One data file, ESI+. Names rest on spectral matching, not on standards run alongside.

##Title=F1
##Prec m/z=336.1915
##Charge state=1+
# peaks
pk 69.0730 10
pk 77.0357 4
pk 84.0843 4
pk 86.0977 48 = C5H12N+
pk 96.0509 3
pk 103.0561 8
pk 120.0819 100 = C8H10N+
pk 147.0162 2
pk 161.1147 3
pk 223.0890 5
pk 223.1064 25
pk 233.1662 35 = C14H21N2O+
pk 234.1266 2
pk 318.0956 4
Call: C17H26N3O4+; most likely C17H25N3O4 as [M+H]+. No structure assigned. RT = 6.2 min.
Possible structures for C17H25N3O4 [M+H]+ (probability): Ile-Phe-Gly, CCC(C)C(N)C(=O)NC(Cc1ccccc1)C(=O)NCC(=O)O: 48%; other: 52%

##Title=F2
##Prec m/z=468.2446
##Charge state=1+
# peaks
pk 70.0666 15
pk 84.0462 2
pk 130.0496 13 = C5H8NO3+
pk 147.0763 18 = C5H11N2O3+
pk 169.0758 6 = C11H9N2+
pk 170.0749 5
pk 197.1293 4
pk 226.1153 3
pk 227.1006 6
pk 244.1265 100 = C5H18N5O6+
Call: Composition C21H34N5O7+; not identified further. Class: Polypeptides. RT = 6.8 min

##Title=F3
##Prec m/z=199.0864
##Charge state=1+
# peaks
pk 77.0392 6 = C6H5+
pk 101.0373 3
pk 103.0547 2
pk 125.0372 2
pk 126.0459 7
pk 127.0531 43
pk 128.0486 16 = C9H6N+ loss of C3H5NO
pk 152.0501 6 = C11H6N+ loss of CH5NO
pk 153.0567 15 = C11H7N+•
pk 154.0653 84 = C11H8N+ loss of CH3NO
pk 179.0602 15
pk 180.0657 3
pk 181.0764 100 = C12H9N2+ loss of H2O
pk 199.0881 11 = precursor
Call: C12H11N2O+; most likely C12H10N2O as [M+H]+. No structure assigned. RT = 6.8 min.
Possible structures for C12H10N2O [M+H]+ (probability): OCc1nccc2c1[nH]c1ccccc12: 19%; 9H-pyrido[3,4-b]indol-3-ylmethanol, OCc1cc2c(cn1)[nH]c1ccccc12: 12%; other: 69%

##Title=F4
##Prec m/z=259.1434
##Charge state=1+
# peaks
pk 104.0532 2
pk 117.0419 2
pk 130.0686 2
pk 131.0601 3 = C8H7N2+
pk 132.0637 4
pk 155.0640 3
pk 156.0681 18 = C10H8N2+•
pk 157.0765 8 = C10H9N2+
pk 158.0839 13 = C10H10N2+•
pk 159.0926 46 = C10H11N2+
pk 169.0760 7 = C11H9N2+ loss of C4H10O2
pk 171.0932 32 = C11H11N2+ loss of C4H8O2
pk 172.0972 2
pk 198.0763 3
pk 198.1183 3
pk 199.0791 3
pk 199.1208 11
pk 213.1381 7 = C14H17N2+ loss of CH2O2
pk 215.0815 6 = C12H11N2O2+ loss of C3H8
pk 216.0855 4
pk 217.0938 3
pk 259.1444 100 = precursor
Call: C15H19N2O2+; most likely C15H18N2O2 as [M+H]+. No structure assigned. RT = 6.7 min.
Possible structures for C15H18N2O2 [M+H]+ (probability): 2-(2-cyclopropylbenzimidazol-1-yl)-3-methylbutanoic acid, CC(C)C(C(=O)O)n1c(C2CC2)nc2ccccc21: 24%; other: 76%

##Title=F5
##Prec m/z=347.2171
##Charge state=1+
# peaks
pk 69.0721 7
pk 86.0980 76
pk 128.1076 100 = C7H14NO+
pk 132.1022 31 = C6H14NO2+
pk 144.0847 2
pk 156.1025 21 = C8H14NO2+
pk 174.1126 41 = C8H16NO3+
Call: Composition C16H31N2O6+; not identified further. Class: Carboxylic acids and derivatives. RT = 7.2 min.
Possible structures for C8H15NO3 [2M+H]+ (probability): N-acetyl-l-leucine, CC(=O)NC(CC(C)C)C(=O)O: 30%; N-Acetyl-allo-isoleucine, CCC(C)C(NC(C)=O)C(=O)O: 5%; N-acetyl-d-norleucine, CCCCC(NC(C)=O)C(=O)O: 4%; other: 61%

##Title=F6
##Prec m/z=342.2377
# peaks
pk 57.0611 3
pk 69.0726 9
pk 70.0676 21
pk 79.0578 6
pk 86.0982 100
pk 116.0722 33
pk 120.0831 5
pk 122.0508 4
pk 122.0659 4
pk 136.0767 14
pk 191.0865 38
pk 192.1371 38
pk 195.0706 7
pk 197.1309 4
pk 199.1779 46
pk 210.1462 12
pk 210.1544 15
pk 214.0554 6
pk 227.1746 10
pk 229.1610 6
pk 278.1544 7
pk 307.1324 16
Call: No annotation. RT = 6.8 min

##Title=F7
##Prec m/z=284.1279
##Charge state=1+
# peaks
pk 87.0442 21 = C4H7O2+
pk 127.0547 4 = C10H7+
pk 128.0625 10
pk 140.0656 3
pk 152.0600 5
pk 154.0634 20 = C8H10O3+•
pk 155.0734 13 = C11H9N+•
pk 156.0774 7
pk 167.0753 2
pk 168.0759 3
pk 170.0963 30 = C12H12N+
pk 180.0820 19 = C13H10N+
pk 183.0688 4
pk 197.0941 5
pk 198.0914 100 = C13H12NO+ loss of C4H6O2
pk 210.1082 3
pk 284.1286 59 = precursor
Call: Composition C17H18NO3+; not identified further. RT = 7.1 min

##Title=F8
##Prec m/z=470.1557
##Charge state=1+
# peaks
pk 86.0979 12
pk 168.0675 11
pk 197.1267 12 = C8H15N5O+•
pk 212.0619 12
pk 227.0794 14
pk 243.1325 24
pk 244.1419 10
pk 253.0612 32 = C12H11F2N2S+
pk 263.0554 14
pk 263.0710 12
pk 265.0892 14
pk 281.0587 51 = C13H6FN6O+
pk 297.0481 10
pk 307.1112 10
pk 322.0831 10
pk 338.0838 26
pk 390.1444 15
pk 406.1328 10
pk 408.1585 100 = C20H22N7OS+ loss of C2F2
pk 436.1806 18
pk 437.1778 19 = C22H21F2N7O+•
pk 452.1478 55 = C22H20F2N7S+ loss of H2O
Call: Level 4: C22H22F2N7OS+. RT = 7.2 min

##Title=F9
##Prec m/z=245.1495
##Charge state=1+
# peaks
pk 55.0582 6
pk 57.0627 3
pk 69.0725 16
pk 70.0659 3
pk 72.0833 13
pk 86.0610 3
pk 86.0976 100 = C5H12N+
pk 100.0767 4 = C5H10NO+
pk 108.0451 5 = C6H6NO+
pk 114.0576 2
pk 118.0865 3
pk 120.0789 2
pk 122.0942 2
pk 128.1083 4 = C7H14NO+
pk 132.1026 8 = C6H14NO2+
pk 150.0926 3
pk 172.0725 2
Call: C11H21N2O4+; most likely C11H20N2O4 as [M+H]+. No structure assigned. Class: Carboxylic acids and derivatives. RT = 6.2 min

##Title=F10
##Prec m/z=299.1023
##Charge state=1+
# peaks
pk 70.0666 33
pk 84.0474 15
pk 93.0335 13 = C6H5O+
pk 116.0709 23
pk 128.0490 17 = C9H6N+
pk 130.0657 100 = C9H8N+
pk 132.0459 36
pk 154.0519 19 = C10H6N2+•
pk 158.0595 66 = C10H8NO+
pk 160.0803 14
pk 166.0479 16
pk 175.0841 25
pk 185.0677 28 = C8H11NO4+•
pk 209.0944 18
pk 225.0996 14
pk 227.0998 29
pk 235.0921 11
pk 236.0675 11
pk 253.0962 31 = C15H13N2O2+ loss of CH2O2
pk 281.1506 19
pk 283.0563 15
pk 299.1012 47 = precursor
Call: Composition C16H15N2O4+; not identified further. RT = 6.7 min

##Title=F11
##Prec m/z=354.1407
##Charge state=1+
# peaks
pk 84.0431 6
pk 116.0658 8
pk 129.0675 2
pk 130.0683 2
pk 132.1017 3
pk 149.0840 19 = C9H11NO+•
pk 159.0666 6
pk 160.0663 3
pk 162.0583 2
pk 176.0932 91
pk 197.1259 8
pk 201.1137 4
pk 210.0663 3
pk 213.1138 4
pk 222.0984 100 = C9H12N5O2+
pk 253.1645 6
pk 308.1504 3
pk 336.1502 5
Call: C14H20N5O6+; most likely C14H19N5O6 as [M+H]+. No structure assigned. Class: Purine nucleosides. RT = 6.1 min.
Possible structures for C14H19N5O6 [M+H]+ (probability): CCC(Nc1ncnc2c1ncn2C1OC(CO)C(O)C1O)C(=O)O (in silico): 17%; other: 83%

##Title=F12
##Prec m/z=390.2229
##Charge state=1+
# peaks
pk 55.0563 5
pk 58.0693 9
pk 68.0536 4
pk 72.0840 22
pk 86.0607 50 = C4H8NO+
pk 132.0649 84 = C5H10NO3+
pk 142.0493 13 = C6H8NO3+
pk 159.0757 19 = C6H11N2O3+
pk 177.0611 4
pk 185.1282 5 = C9H17N2O2+
pk 196.1093 8 = C9H14N3O2+
pk 213.1245 22 = C10H17N2O3+
pk 215.0847 4
pk 228.0531 5
pk 231.1345 100 = C10H19N2O4+
pk 231.1655 7
pk 241.0941 4
pk 241.1196 8 = C11H17N2O4+
pk 259.1282 33 = C11H19N2O5+
pk 267.0005 4
pk 357.0602 13
pk 373.0906 5
Call: C17H32N3O7+; most likely C17H31N3O7 as [M+H]+. No structure assigned. RT = 6.3 min

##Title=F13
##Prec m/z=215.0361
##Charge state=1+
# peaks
pk 50.0181 7
pk 51.0233 13 = C4H3+
pk 53.0397 6 = C4H5+
pk 70.0678 5
pk 77.0395 100 = C6H5+
pk 79.0542 55 = C6H7+
pk 91.0519 4
pk 107.0489 27 = C7H7O+
pk 135.0449 49 = C8H7O2+ loss of CH4O2S
pk 151.0762 4
pk 187.1216 8
Call: C9H11O4S+; most likely C9H10O4S as [M+H]+. No structure assigned. RT = 6.3 min

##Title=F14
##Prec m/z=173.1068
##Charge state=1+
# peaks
pk 77.0391 10 = C6H5+ loss of C5H8N2
pk 89.0384 3
pk 91.0548 4
pk 103.0566 4
pk 115.0537 13 = C9H7+ loss of C2H6N2
pk 116.0616 2
pk 117.0565 4
pk 117.0701 4
pk 127.0533 8 = C10H7+ loss of CH6N2
pk 128.0495 8 = C9H6N+ loss of C2H7N
pk 142.0654 4 = C10H8N+ loss of CH5N
pk 143.0710 23
pk 144.0815 100 = C10H10N+ loss of CH3N
Call: Composition C11H13N2+; not identified further. Class: Indoles and derivatives. RT = 7.2 min

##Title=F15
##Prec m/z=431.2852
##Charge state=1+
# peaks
pk 70.0673 15
pk 72.0820 15 = C4H10N+
pk 84.0792 9
pk 86.0977 76 = C5H12N+
pk 132.0782 4
pk 153.0550 9 = C8H9O3+
pk 178.0880 5
pk 185.1188 5 = C10H17O3+
pk 185.1630 79
pk 201.1158 2
pk 213.1608 100 = C11H21N2O2+
pk 215.1020 14 = C9H15N2O4+
pk 219.1335 60 = C9H19N2O4+
pk 229.0816 11 = C9H13N2O5+
pk 247.1237 16
pk 259.0923 8 = C10H15N2O6+
pk 266.0866 6
pk 297.1447 12
pk 326.2513 36
pk 328.1388 3
pk 385.1911 3
pk 413.2249 7
Call: C20H39N4O6+; most likely C20H38N4O6 as [M+H]+. No structure assigned. Class: Polypeptides. RT = 6.6 min

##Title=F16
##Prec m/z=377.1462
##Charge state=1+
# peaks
pk 69.0348 2
pk 145.0759 8
pk 157.0683 3
pk 170.0744 7
pk 172.0847 29
pk 198.0674 36 = C11H8N3O+
pk 200.0788 7
pk 243.0867 100
pk 285.1004 4
pk 323.1913 4
pk 359.1251 11
pk 359.1547 6
pk 377.1457 96 = precursor
Call: C17H20N4O6, [M+H]+: Riboflavin or an isomer (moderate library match). Cc1cc2nc3c(=O)[nH]c(=O)nc-3n(CC(O)C(O)C(O)CO)c2cc1C. Belongs to Organoheterocyclic compounds / Pteridines and derivatives. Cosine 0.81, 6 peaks. RT = 6.5 min

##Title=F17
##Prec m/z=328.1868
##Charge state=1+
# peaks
pk 55.0571 10
pk 56.0518 2
pk 70.0666 6
pk 72.0818 100 = C4H10N+
pk 84.0448 33 = C4H6NO+
pk 86.0971 2
pk 98.0588 2
pk 118.0858 41 = C5H12NO2+
pk 129.0650 4 = C5H9N2O2+
pk 138.0910 16 = C8H12NO+
pk 155.1160 10
pk 183.1122 98 = C9H15N2O2+
pk 197.1285 4 = C10H17N2O2+
pk 211.1042 6
pk 217.1545 3
pk 229.1528 5
Call: C15H26N3O5+; most likely C15H25N3O5 as [M+H]+. No structure assigned. RT = 6.8 min.
Possible structures (probability): CC(C)C(NC(=O)C(NC(=O)C1CCC(=O)N1)C(C)C)C(=O)O as [M+H]+ (in silico): 19%; Glu-Val-Val, CC(C)C(NC(=O)C(NC(=O)C(N)CCC(=O)O)C(C)C)C(=O)O as [M+H-H2O]+: 11%; other: 70%

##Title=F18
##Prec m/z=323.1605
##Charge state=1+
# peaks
pk 55.0567 7
pk 70.0660 11 = C4H8N+
pk 72.0815 95 = C4H10N+
pk 77.0424 7
pk 91.0550 47 = C7H7+
pk 114.0915 47 = C6H12NO+
pk 114.9871 6
pk 119.0518 35
pk 123.0450 28 = C7H7O2+
pk 134.0912 7
pk 136.0753 100 = C8H10NO+
pk 142.0805 18
pk 147.0426 26
pk 148.0824 14
pk 156.0815 10 = C11H10N+
pk 165.0569 75 = C12H7N+•
pk 182.0856 36
pk 206.1148 5
pk 210.0396 6 = C9H8NO5+
pk 277.1196 6 = C14H17N2O4+ loss of C2H6O
pk 279.1708 10 = C15H23N2O3+ loss of CO2
pk 305.1453 7
Call: C16H23N2O5+; most likely C16H22N2O5 as [M+H]+. No structure assigned. Class: Carboxylic acids and derivatives. RT = 6.9 min.
Possible structures for C16H22N2O5 [M+H]+ (probability): CC(=O)NC(C(=O)NC(Cc1ccc(O)cc1)C(=O)O)C(C)C (in silico): 12%; other: 88%

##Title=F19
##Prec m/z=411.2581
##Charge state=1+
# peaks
pk 70.0681 49
pk 72.0838 9
pk 84.0822 7
pk 116.0708 16 = C5H10NO2+
pk 128.1030 2
pk 138.0584 2
pk 147.0416 29
pk 152.1003 7
pk 169.0762 5 = C11H9N2+
pk 169.1332 100 = C9H17N2O+
pk 181.0474 27 = C7H7N3O3+•
pk 194.0811 8 = C10H12NO3+
pk 197.1302 80 = C10H17N2O2+
pk 213.0847 3
pk 215.1300 15 = C12H15N4+
pk 215.1380 4 = C10H19N2O3+
pk 215.1550 6 = C14H19N2+
pk 237.1180 15
pk 296.1941 48
pk 319.0703 4
pk 321.0650 4
pk 365.1158 15
Call: C20H35N4O5+; most likely C20H34N4O5 as [M+H]+. No structure assigned. Class: Polypeptides. RT = 7.3 min.
Possible structures for C20H34N4O5 [M+H]+ (probability): CC(C)C(N)C(=O)N1CCCC1C(=O)NC(C(=O)N1CCCC1C(=O)O)C(C)C (in silico): 21%; Pro-Val-Val-Pro, CC(C)C(NC(=O)C1CCCN1)C(=O)NC(C(=O)N1CCCC1C(=O)O)C(C)C: 4%; other: 75%

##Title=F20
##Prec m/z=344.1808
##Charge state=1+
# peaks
pk 68.0484 5
pk 74.0618 31
pk 84.0444 32 = C4H6NO+
pk 86.0968 80 = C5H12N+
pk 112.0754 19 = C6H10NO+
pk 122.0594 9 = C7H8NO+
pk 132.1005 77
pk 139.0863 14 = C7H11N2O+
pk 140.0711 100 = C7H10NO2+
pk 150.0551 12 = C8H8NO2+
pk 167.0816 26 = C8H11N2O2+
pk 168.0655 7 = C8H10NO3+
pk 185.0898 30
pk 187.1460 7
pk 195.0751 12
pk 211.0904 6
pk 213.0860 23 = C9H13N2O4+
pk 215.1398 9 = C10H19N2O3+
pk 233.1478 20
pk 252.1690 5
pk 327.0778 5
pk 344.1804 6 = precursor
Call: Composition C15H26N3O6+; not identified further. RT = 7.0 min

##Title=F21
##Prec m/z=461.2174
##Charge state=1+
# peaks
pk 130.0661 11 = C9H8N+
pk 143.0733 14 = C10H9N+•
pk 146.0596 9 = C9H8NO+
pk 154.0669 13
pk 157.0817 7
pk 158.0965 91 = C11H12N+
pk 167.0702 6 = C9H11O3+
pk 168.0798 23 = C12H10N+
pk 169.0826 4
pk 172.0772 2
pk 177.0506 5
pk 185.1013 5
pk 188.0702 30 = C11H10NO2+
pk 214.0860 39 = C13H12NO2+
pk 231.1121 100 = C13H15N2O2+
pk 232.1173 6
Call: Composition C26H29N4O4+; not identified further. RT = 6.8 min

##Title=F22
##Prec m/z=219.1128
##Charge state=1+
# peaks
pk 65.0408 3
pk 72.0455 4 = C3H6NO+
pk 77.0403 17
pk 85.0410 5
pk 91.0559 21
pk 93.0706 6 = C7H9+
pk 103.0552 38 = C8H7+
pk 105.0706 4 = C8H9+
pk 113.0348 13 = C4H5N2O2+
pk 117.0595 3
pk 118.0662 3
pk 120.0818 100 = C8H10N+ loss of C4H5NO2
pk 127.0550 4
pk 128.0606 16
pk 129.0707 6 = C10H9+ loss of C2H6N2O2
pk 130.0646 3
pk 144.0844 3
pk 146.0965 22 = C10H12N+ loss of C2H3NO2
pk 148.0765 3
pk 174.0943 4
pk 191.1156 6
pk 219.1110 6 = precursor
Call: C12H15N2O2+; most likely C12H14N2O2 as [M+H]+. No structure assigned. Class: Carboxylic acids and derivatives. RT = 6.8 min.
Possible structures for C12H14N2O2 [M+H]+ (probability): Cyclo(L-Phe-Ala), CC1NC(=O)C(Cc2ccccc2)NC1=O: 35%; other: 65%

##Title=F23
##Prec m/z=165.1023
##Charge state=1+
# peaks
pk 53.0414 6
pk 65.0416 7
pk 66.0358 5
pk 77.0399 7
pk 80.0511 24
pk 91.0534 7 = C7H7+ loss of C2H6N2O
pk 94.0661 13 = C6H8N+ loss of C3H5NO
pk 107.0617 10 = C6H7N2+ loss of C3H6O
pk 108.0708 10
pk 109.0762 6 = C6H9N2+ loss of C3H4O
pk 120.0712 6
pk 121.0756 43 = C7H9N2+ loss of C2H4O
pk 122.0832 28 = C7H10N2+•
pk 131.0583 17
pk 132.0713 15
pk 133.0744 6
pk 135.0919 100 = C8H11N2+ loss of CH2O
pk 136.0986 50 = C8H12N2+•
pk 137.1073 35 = C8H13N2+ loss of CO
pk 145.0733 7
pk 147.0917 37 = C9H11N2+ loss of H2O
pk 165.1056 29
Call: Composition C9H13N2O+; not identified further. Class: Diazines. RT = 6.4 min

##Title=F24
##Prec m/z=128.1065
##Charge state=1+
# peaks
pk 53.0050 3
pk 53.0420 3
pk 55.9361 5
pk 56.0516 71
pk 57.0602 32
pk 58.0671 5
pk 60.0473 14
pk 69.0697 85 = C5H9+ loss of C2H5NO
pk 70.0663 12 = C4H8N+ loss of C3H6O
pk 71.0762 7
pk 84.0782 5
pk 86.0964 100 = C5H12N+ loss of C2H2O
pk 98.0590 5
pk 128.1045 5
Call: Composition C7H14NO+; not identified further. RT = 7.2 min

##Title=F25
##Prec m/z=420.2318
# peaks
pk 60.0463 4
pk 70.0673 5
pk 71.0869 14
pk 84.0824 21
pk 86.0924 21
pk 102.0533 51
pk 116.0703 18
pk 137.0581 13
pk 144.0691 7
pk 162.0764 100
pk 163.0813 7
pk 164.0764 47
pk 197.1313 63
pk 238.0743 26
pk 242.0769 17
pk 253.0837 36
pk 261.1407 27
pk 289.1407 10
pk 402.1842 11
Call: Not annotated. RT = 7.1 min

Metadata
Source given for the study: vinegar
MS platform: Agilent 5977B,  TripleTOF5600
Material: commercial vinegar
Study: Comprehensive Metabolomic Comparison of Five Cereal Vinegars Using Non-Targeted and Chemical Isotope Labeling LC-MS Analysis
Keywords: GC-MS, LC-MS
